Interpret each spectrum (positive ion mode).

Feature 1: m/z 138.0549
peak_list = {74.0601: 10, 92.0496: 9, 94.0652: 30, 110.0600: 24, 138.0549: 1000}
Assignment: The ion is C7H8NO2+. (p = 1.00). Collision energy 30.
Annotated peaks: 138.0549 C7H8NO2+ (precursor); 110.0600 C6H8NO+ (loss of CO); 94.0652 C6H8N+ (loss of CO2); 92.0496 C6H6N+ (loss of CH2O2)

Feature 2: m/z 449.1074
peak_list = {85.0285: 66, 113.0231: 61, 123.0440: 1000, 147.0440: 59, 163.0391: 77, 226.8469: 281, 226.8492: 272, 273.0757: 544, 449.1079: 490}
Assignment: The ion is C21H21O11+. (p = 0.99). Collision energy 30.
Annotated peaks: 449.1079 C21H21O11+ (precursor); 273.0757 C15H13O5+; 163.0391 C9H7O3+; 147.0440 C9H7O2+; 123.0440 C7H7O2+; 113.0231 C5H5O3+; 85.0285 C4H5O2+

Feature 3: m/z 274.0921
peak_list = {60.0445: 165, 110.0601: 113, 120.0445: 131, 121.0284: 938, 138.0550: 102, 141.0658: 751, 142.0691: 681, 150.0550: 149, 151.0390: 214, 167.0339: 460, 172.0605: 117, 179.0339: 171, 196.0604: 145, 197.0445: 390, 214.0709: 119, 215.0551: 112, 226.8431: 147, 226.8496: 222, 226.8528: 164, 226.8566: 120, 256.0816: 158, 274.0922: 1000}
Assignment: The ion is C11H16NO7+. (p = 0.99). Collision energy 30.
Annotated peaks: 274.0922 C11H16NO7+ (precursor); 256.0816 C11H14NO6+ (loss of H2O); 215.0551 C9H11O6+ (loss of C2H5NO); 214.0709 C9H12NO5+ (loss of C2H4O2); 197.0445 C9H9O5+ (loss of C2H7NO2); 196.0604 C9H10NO4+ (loss of C2H6O3); 179.0339 C9H7O4+ (loss of C2H9NO3); 172.0605 C7H10NO4+; 167.0339 C8H7O4+; 151.0390 C8H7O3+; 150.0550 C8H8NO2+; 138.0550 C7H8NO2+; 121.0284 C7H5O2+; 120.0445 C7H6NO+; 110.0601 C6H8NO+; 60.0445 C2H6NO+

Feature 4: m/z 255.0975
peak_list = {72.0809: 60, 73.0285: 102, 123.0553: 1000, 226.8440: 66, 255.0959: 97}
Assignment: The ion is C11H15N2O5+. (p = 1.00). Collision energy 30.
Annotated peaks: 255.0959 C11H15N2O5+ (precursor); 123.0553 C6H7N2O+; 73.0285 C3H5O2+; 72.0809 C4H10N+

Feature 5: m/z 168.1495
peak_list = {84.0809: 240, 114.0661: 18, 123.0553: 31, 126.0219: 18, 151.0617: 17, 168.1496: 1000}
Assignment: Likely formula C9H17N3 ([M+H]+, ion C9H18N3+). (p = 0.91). Collision energy 30.
Annotated peaks: 168.1496 C9H18N3+ (precursor); 84.0809 C5H10N+ (loss of C4H8N2)

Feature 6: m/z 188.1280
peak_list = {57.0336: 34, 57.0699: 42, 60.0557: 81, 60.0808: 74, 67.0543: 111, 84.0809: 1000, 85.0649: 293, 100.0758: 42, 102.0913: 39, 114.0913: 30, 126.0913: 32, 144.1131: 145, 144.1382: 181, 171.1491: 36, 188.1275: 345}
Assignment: The ion is C9H18NO3+. (p = 0.98). Collision energy 30.
Annotated peaks: 188.1275 C9H18NO3+ (precursor); 144.1382 C8H18NO+ (loss of CO2); 100.0758 C5H10NO+ (loss of C4H8O2); 85.0649 C5H9O+; 84.0809 C5H10N+; 67.0543 C5H7+; 60.0808 C3H10N+; 57.0699 C4H9+

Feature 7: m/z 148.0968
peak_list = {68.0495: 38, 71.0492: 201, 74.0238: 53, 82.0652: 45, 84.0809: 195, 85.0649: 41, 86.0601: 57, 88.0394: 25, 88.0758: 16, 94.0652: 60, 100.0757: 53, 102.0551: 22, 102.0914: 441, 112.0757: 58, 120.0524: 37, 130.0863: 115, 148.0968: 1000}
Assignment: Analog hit: 2-Amino-4-ethoxy-3-hydroxybutanoic acid | CCOCC(O)C(N)C(=O)O | [M+H]+ | delta -15.9949 | -O. That gives C6H13NO3 ([M+H]+). Treat the relationship as a lead only. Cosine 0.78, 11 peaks. Collision energy 30.
Annotated peaks: 148.0968 C6H14NO3+ (precursor); 130.0863 C6H12NO2+ (loss of H2O); 112.0757 C6H10NO+ (loss of 2 H2O); 102.0914 C5H12NO+ (loss of CH2O2); 102.0551 C4H8NO2+ (loss of C2H6O); 100.0757 C5H10NO+ (loss of CH4O2); 94.0652 C6H8N+ (loss of 3 H2O); 88.0758 C4H10NO+ (loss of C2H4O2); 86.0601 C4H8NO+ (loss of C2H6O2); 85.0649 C5H9O+ (loss of CH5NO2); 84.0809 C5H10N+ (loss of CH2O2 + H2O); 82.0652 C5H8N+ (loss of CH6O3); 74.0238 C2H4NO2+ (loss of C4H10O); 71.0492 C4H7O+ (loss of C2H7NO2)

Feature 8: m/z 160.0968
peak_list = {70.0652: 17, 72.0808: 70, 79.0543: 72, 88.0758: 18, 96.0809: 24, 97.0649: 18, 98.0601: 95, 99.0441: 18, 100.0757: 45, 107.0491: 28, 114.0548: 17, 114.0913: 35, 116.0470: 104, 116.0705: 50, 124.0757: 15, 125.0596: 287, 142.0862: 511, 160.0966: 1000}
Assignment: The ion is C7H14NO3+. (p = 1.00). Collision energy 30.
Annotated peaks: 160.0966 C7H14NO3+ (precursor); 142.0862 C7H12NO2+ (loss of H2O); 125.0596 C7H9O2+ (loss of H2O + NH3); 116.0705 C5H10NO2+ (loss of C2H4O); 114.0913 C6H12NO+ (loss of CH2O2); 107.0491 C7H7O+ (loss of 2 H2O + NH3); 100.0757 C5H10NO+ (loss of C2H4O2); 98.0601 C5H8NO+ (loss of C2H6O2); 96.0809 C6H10N+ (loss of CH2O2 + H2O); 79.0543 C6H7+ (loss of CH7NO3); 72.0808 C4H10N+ (loss of C3H4O3)

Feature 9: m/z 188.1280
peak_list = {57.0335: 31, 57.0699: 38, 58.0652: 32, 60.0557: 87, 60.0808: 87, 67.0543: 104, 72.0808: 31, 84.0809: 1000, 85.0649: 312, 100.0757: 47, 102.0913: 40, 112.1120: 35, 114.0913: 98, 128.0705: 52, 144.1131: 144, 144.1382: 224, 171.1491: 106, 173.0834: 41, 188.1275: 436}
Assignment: The ion is C9H18NO3+. (p = 0.98). Collision energy 30.
Annotated peaks: 188.1275 C9H18NO3+ (precursor); 144.1382 C8H18NO+ (loss of CO2); 128.0705 C6H10NO2+ (loss of C3H8O); 114.0913 C6H12NO+ (loss of C3H6O2); 102.0913 C5H12NO+ (loss of C4H6O2); 100.0757 C5H10NO+ (loss of C4H8O2); 85.0649 C5H9O+; 84.0809 C5H10N+; 67.0543 C5H7+; 60.0808 C3H10N+

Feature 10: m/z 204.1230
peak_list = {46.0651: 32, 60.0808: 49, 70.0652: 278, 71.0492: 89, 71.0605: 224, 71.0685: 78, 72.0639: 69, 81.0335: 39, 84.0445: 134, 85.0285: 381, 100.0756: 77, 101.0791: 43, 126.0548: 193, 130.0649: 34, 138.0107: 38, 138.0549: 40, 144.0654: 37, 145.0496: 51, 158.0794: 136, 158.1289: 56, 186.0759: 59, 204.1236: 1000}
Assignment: The ion is C9H18NO4+. (p = 0.97). Collision energy 30.
Annotated peaks: 204.1236 C9H18NO4+ (precursor); 145.0496 C6H9O4+ (loss of C3H9N); 144.0654 C6H10NO3+ (loss of C3H8O); 138.0549 C7H8NO2+ (loss of C2H10O2); 126.0548 C6H8NO2+ (loss of C3H10O2); 100.0756 C5H10NO+; 85.0285 C4H5O2+; 84.0445 C4H6NO+; 81.0335 C5H5O+; 71.0492 C4H7O+; 70.0652 C4H8N+; 60.0808 C3H10N+; 46.0651 C2H8N+

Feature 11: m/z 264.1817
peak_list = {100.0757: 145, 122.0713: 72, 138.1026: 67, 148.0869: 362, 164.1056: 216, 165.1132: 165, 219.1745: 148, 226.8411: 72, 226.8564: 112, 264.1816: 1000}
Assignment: The ion is C13H22N5O+. This ion alone may not settle the call. (p = 0.91). Collision energy 30.
Annotated peaks: 264.1816 C13H22N5O+ (precursor); 165.1132 C8H13N4+ (loss of C5H9NO); 164.1056 C8H12N4+•; 148.0869 C8H10N3+; 138.1026 C7H12N3+; 122.0713 C6H8N3+; 100.0757 C5H10NO+

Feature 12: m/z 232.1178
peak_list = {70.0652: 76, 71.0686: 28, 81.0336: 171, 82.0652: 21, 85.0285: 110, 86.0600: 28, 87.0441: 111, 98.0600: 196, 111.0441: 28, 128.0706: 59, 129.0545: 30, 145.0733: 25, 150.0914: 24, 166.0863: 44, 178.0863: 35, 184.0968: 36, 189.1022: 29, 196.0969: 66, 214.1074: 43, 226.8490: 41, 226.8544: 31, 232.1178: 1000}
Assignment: The ion is C10H18NO5+. (p = 0.98). Collision energy 30.
Annotated peaks: 232.1178 C10H18NO5+ (precursor); 214.1074 C10H16NO4+ (loss of H2O); 196.0969 C10H14NO3+ (loss of 2 H2O); 184.0968 C9H14NO3+ (loss of CH4O2); 178.0863 C10H12NO2+ (loss of 3 H2O); 166.0863 C9H12NO2+ (loss of CH6O3); 150.0914 C9H12NO+ (loss of CH6O4); 129.0545 C6H9O3+; 128.0706 C6H10NO2+; 111.0441 C6H7O2+; 98.0600 C5H8NO+; 87.0441 C4H7O2+; 86.0600 C4H8NO+; 85.0285 C4H5O2+; 82.0652 C5H8N+; 81.0336 C5H5O+; 70.0652 C4H8N+

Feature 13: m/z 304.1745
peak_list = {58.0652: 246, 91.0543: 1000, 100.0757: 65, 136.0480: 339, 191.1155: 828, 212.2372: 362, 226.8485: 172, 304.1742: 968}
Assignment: The ion is C13H23N5NaO2+. This ion alone may not settle the call. (p = 0.93). Collision energy 30.
Annotated peaks: 304.1742 C13H23N5NaO2+ (precursor); 191.1155 C9H16N2NaO+; 136.0480 C4H7N3NaO+; 100.0757 C5H10NO+; 91.0543 C7H7+; 58.0652 C3H8N+

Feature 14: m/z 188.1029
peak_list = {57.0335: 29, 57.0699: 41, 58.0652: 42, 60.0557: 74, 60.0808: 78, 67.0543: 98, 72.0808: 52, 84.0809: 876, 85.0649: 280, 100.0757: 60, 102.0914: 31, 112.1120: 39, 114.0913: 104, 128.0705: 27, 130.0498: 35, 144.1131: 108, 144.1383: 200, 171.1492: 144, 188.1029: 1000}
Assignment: The ion is C7H14N3O3+. (p = 0.96). Collision energy 30.
Possible structures for C7H13N3O3 [M+H]+ (probability): 0.11 5-guanidino-3-methyl-2-oxopentanoic acid, CC(CCNC(=N)N)C(=O)C(=O)O; 0.05 6-(diaminomethylideneamino)-2-oxohexanoic acid, NC(N)=NCCCCC(=O)C(=O)O; 0.84 other
Annotated peaks: 188.1029 C7H14N3O3+ (precursor); 144.1131 C6H14N3O+ (loss of CO2); 130.0498 C5H8NO3+ (loss of C2H6N2); 114.0913 C6H12NO+ (loss of CH2N2O2); 100.0757 C5H10NO+ (loss of C2H4N2O2); 85.0649 C5H9O+; 84.0809 C5H10N+; 72.0808 C4H10N+; 67.0543 C5H7+; 60.0808 C3H10N+; 58.0652 C3H8N+; 57.0699 C4H9+

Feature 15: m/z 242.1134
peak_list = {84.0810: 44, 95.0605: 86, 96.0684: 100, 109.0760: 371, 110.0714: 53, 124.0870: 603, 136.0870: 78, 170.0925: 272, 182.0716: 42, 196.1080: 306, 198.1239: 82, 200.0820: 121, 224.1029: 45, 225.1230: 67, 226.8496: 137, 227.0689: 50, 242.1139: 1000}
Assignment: Likely formula C10H15N3O4 ([M+H]+, ion C10H16N3O4+). Class: Carboxylic acids and derivatives. (p = 0.96). Collision energy 30.
Annotated peaks: 242.1139 C10H16N3O4+ (precursor); 224.1029 C10H14N3O3+ (loss of H2O); 198.1239 C9H16N3O2+ (loss of CO2); 196.1080 C9H14N3O2+ (loss of CH2O2); 170.0925 C7H12N3O2+ (loss of C3H4O2); 136.0870 C7H10N3+; 124.0870 C6H10N3+; 110.0714 C5H8N3+; 109.0760 C6H9N2+; 95.0605 C5H7N2+; 84.0810 C5H10N+

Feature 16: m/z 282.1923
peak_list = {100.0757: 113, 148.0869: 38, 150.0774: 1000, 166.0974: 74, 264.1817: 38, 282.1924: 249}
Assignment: The ion is C13H24N5O2+. (p = 0.95). Collision energy 30.
Annotated peaks: 282.1924 C13H24N5O2+ (precursor); 166.0974 C8H12N3O+; 150.0774 C6H8N5+; 100.0757 C5H10NO+

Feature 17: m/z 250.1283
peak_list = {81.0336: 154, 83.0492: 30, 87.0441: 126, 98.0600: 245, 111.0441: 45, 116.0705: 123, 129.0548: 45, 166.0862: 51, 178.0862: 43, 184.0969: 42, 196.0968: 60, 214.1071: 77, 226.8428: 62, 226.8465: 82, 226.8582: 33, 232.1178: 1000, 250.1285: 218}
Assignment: The ion is C10H20NO6+. This ion alone may not settle the call. (p = 0.96). Collision energy 30.
Annotated peaks: 250.1285 C10H20NO6+ (precursor); 232.1178 C10H18NO5+ (loss of H2O); 214.1071 C10H16NO4+ (loss of 2 H2O); 196.0968 C10H14NO3+ (loss of 3 H2O); 184.0969 C9H14NO3+ (loss of CH6O3); 178.0862 C10H12NO2+ (loss of H8O4); 166.0862 C9H12NO2+ (loss of CH8O4); 129.0548 C6H9O3+; 116.0705 C5H10NO2+; 111.0441 C6H7O2+; 98.0600 C5H8NO+; 87.0441 C4H7O2+; 81.0336 C5H5O+

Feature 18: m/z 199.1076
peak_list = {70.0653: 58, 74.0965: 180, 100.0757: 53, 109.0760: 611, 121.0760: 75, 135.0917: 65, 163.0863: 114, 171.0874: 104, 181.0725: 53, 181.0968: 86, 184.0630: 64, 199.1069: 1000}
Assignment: The ion is C9H15N2O3+. (p = 0.99). Collision energy 30.
Annotated peaks: 199.1069 C9H15N2O3+ (precursor); 181.0968 C9H13N2O2+ (loss of H2O); 163.0863 C9H11N2O+ (loss of 2 H2O); 135.0917 C8H11N2+ (loss of CH2O2 + H2O); 121.0760 C7H9N2+ (loss of C2H6O3); 109.0760 C6H9N2+ (loss of C3H6O3); 100.0757 C5H10NO+ (loss of C4H5NO2); 74.0965 C4H12N+; 70.0653 C4H8N+

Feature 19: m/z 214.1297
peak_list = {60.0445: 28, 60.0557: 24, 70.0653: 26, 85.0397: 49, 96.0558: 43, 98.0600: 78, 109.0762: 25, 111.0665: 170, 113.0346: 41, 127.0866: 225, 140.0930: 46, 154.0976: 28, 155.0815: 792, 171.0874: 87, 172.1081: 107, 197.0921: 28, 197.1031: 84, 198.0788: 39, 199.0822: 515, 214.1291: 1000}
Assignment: Likely formula C8H15N5O2 ([M+H]+, ion C8H16N5O2+). (p = 0.92). Collision energy 30.
Possible structures for C8H15N5O2 [M+H]+ (probability): 0.46 2-[3-[(2S)-3,6-dioxopiperazin-2-yl]propyl]guanidine, NC(N)=NCCCC1NC(=O)CNC1=O; 0.54 other
Annotated peaks: 214.1291 C8H16N5O2+ (precursor); 197.1031 C8H13N4O2+ (loss of NH3); 172.1081 C7H14N3O2+ (loss of CH2N2); 171.0874 C6H11N4O2+ (loss of C2H5N); 155.0815 C7H11N2O2+ (loss of CH5N3); 140.0930 C5H10N5+ (loss of C3H6O2); 127.0866 C6H11N2O+ (loss of C2H5N3O); 113.0346 C4H5N2O2+; 111.0665 C4H7N4+; 98.0600 C5H8NO+; 96.0558 C4H6N3+; 85.0397 C3H5N2O+

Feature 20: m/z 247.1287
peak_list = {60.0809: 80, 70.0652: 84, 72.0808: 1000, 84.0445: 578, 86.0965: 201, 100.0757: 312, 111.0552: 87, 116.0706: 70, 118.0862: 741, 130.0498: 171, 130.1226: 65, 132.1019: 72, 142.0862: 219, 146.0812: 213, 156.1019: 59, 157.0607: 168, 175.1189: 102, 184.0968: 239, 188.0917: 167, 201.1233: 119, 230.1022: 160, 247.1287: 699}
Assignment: Likely formula C10H18N2O5 ([M+H]+, ion C10H19N2O5+). Class: Carboxylic acids and derivatives. (p = 0.92). Collision energy 30.
Possible structures for C10H18N2O5 [M+H]+ (probability): 0.23 gamma-glutamylvaline, CC(C)C(NC(=O)CCC(N)C(=O)O)C(=O)O; 0.17 2-amino-5-[[(1S)-1-carboxybutyl]amino]-5-oxopentanoic acid, CCCC(NC(=O)CCC(N)C(=O)O)C(=O)O; 0.60 other
Annotated peaks: 247.1287 C10H19N2O5+ (precursor); 230.1022 C10H16NO5+ (loss of NH3); 201.1233 C9H17N2O3+ (loss of CH2O2); 188.0917 C8H14NO4+ (loss of C2H5NO); 184.0968 C9H14NO3+ (loss of CH5NO2); 157.0607 C6H9N2O3+ (loss of C4H10O2); 156.1019 C8H14NO2+ (loss of C2H5NO3); 146.0812 C6H12NO3+; 142.0862 C7H12NO2+; 132.1019 C6H14NO2+; 130.1226 C7H16NO+; 130.0498 C5H8NO3+; 118.0862 C5H12NO2+; 116.0706 C5H10NO2+; 111.0552 C5H7N2O+; 100.0757 C5H10NO+; 86.0965 C5H12N+; 84.0445 C4H6NO+; 72.0808 C4H10N+; 70.0652 C4H8N+; 60.0809 C3H10N+

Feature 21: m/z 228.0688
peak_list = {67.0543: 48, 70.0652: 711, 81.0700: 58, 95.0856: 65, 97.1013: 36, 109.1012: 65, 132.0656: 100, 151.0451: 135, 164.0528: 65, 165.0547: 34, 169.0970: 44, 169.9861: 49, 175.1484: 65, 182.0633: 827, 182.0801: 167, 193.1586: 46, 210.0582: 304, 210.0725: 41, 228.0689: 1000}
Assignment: The ion is C10H14NO3S+. Class: Carboxylic acids and derivatives. (p = 0.97). Collision energy 30.
Annotated peaks: 228.0689 C10H14NO3S+ (precursor); 210.0582 C10H12NO2S+ (loss of H2O); 182.0801 C9H12NO3+ (loss of CH2S); 182.0633 C9H12NOS+ (loss of CH2O2); 165.0547 C9H9O3+ (loss of CH5NS); 164.0528 C9H10NS+ (loss of CH2O2 + H2O); 151.0451 C8H9NS+•; 132.0656 C5H10NO3+ (loss of C5H4S); 109.1012 C8H13+; 97.1013 C7H13+; 95.0856 C7H11+; 81.0700 C6H9+; 70.0652 C4H8N+; 67.0543 C5H7+

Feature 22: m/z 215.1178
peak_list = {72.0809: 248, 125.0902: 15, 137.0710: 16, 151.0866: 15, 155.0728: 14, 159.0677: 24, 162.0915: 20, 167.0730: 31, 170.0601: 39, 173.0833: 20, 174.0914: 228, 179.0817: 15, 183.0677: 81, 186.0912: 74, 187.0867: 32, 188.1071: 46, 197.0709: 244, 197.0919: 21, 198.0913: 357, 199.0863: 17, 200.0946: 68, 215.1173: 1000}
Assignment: The ion is C13H15N2O+. (p = 1.00). Collision energy 30.
Annotated peaks: 215.1173 C13H15N2O+ (precursor); 199.0863 C12H11N2O+ (loss of CH4); 198.0913 C13H12NO+ (loss of NH3); 188.1071 C12H14NO+ (loss of HCN); 187.0867 C11H11N2O+ (loss of C2H4); 186.0912 C12H12NO+ (loss of CH3N); 183.0677 C12H9NO+•; 174.0914 C11H12NO+ (loss of C2H3N); 170.0601 C11H8NO+ (loss of C2H7N); 162.0915 C10H12NO+ (loss of C3H3N); 151.0866 C8H11N2O+ (loss of C5H4); 137.0710 C7H9N2O+ (loss of C6H6); 72.0809 C4H10N+

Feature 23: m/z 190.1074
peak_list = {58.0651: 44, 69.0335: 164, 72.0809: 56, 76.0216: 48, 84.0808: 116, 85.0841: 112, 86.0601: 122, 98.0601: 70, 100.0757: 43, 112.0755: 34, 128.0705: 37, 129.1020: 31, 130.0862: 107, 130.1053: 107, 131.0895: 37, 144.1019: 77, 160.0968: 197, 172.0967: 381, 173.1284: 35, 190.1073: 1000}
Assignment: The ion is C8H16NO4+. (p = 1.00). Collision energy 30.
Annotated peaks: 190.1073 C8H16NO4+ (precursor); 172.0967 C8H14NO3+ (loss of H2O); 160.0968 C7H14NO3+ (loss of CH2O); 144.1019 C7H14NO2+ (loss of CH2O2); 130.0862 C6H12NO2+ (loss of C2H4O2); 128.0705 C6H10NO2+ (loss of C2H6O2); 112.0755 C6H10NO+ (loss of C2H6O3); 100.0757 C5H10NO+ (loss of C3H6O3); 98.0601 C5H8NO+ (loss of C3H8O3); 86.0601 C4H8NO+; 84.0808 C5H10N+; 72.0809 C4H10N+; 69.0335 C4H5O+; 58.0651 C3H8N+

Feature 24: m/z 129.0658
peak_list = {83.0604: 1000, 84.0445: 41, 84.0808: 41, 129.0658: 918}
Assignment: The ion is C5H9N2O2+. Class: Carboxylic acids and derivatives. (p = 1.00). Collision energy 30.
Possible structures (probability): 0.30 Glutamine, NC(=O)CCC(N)C(=O)O as [M+H-H2O]+; 0.17 2-Amino-4-cyanobutanoic acid, N#CCCC(N)C(=O)O as [M+H]+; 0.06 5-amino-3,4-dihydro-2H-pyrrole-2-carboxylic acid, NC1=NC(C(=O)O)CC1 as [M+H]+; 0.47 other
Annotated peaks: 129.0658 C5H9N2O2+ (precursor); 84.0445 C4H6NO+ (loss of CH3NO); 83.0604 C4H7N2+ (loss of CH2O2)

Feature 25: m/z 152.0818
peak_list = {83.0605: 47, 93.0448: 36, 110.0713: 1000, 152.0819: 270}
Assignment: The ion is C7H10N3O+. May be an in-source fragment. (p = 1.00). Collision energy 30.
Annotated peaks: 152.0819 C7H10N3O+ (precursor); 110.0713 C5H8N3+ (loss of C2H2O); 83.0605 C4H7N2+ (loss of C3H3NO)
